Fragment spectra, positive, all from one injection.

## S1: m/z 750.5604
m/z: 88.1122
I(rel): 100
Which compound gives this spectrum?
Not annotated.

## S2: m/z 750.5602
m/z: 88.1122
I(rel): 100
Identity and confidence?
Not annotated.

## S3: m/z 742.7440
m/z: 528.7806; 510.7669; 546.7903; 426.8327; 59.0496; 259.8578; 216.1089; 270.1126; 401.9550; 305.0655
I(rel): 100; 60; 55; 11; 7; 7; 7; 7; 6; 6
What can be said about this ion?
Unknown.

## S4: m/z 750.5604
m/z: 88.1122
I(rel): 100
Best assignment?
Not annotated.

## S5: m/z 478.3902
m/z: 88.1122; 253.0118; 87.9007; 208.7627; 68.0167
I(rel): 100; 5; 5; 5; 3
annotation: C5H14N+; -; -; -; -
Annotation?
Ion formula C29H52NO4+; adduct and structure open. Likely class: Steroids and steroid derivatives.

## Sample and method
Organism or sample type: Homo sapiens
MS platform: Thermo Q Exactive Orbitrap
Material: LNCaP AI cells
Extract: butanol-methanol (1:1)
Method: positive polarity, reversed-phase C18
Strain: LNCaP AI
Run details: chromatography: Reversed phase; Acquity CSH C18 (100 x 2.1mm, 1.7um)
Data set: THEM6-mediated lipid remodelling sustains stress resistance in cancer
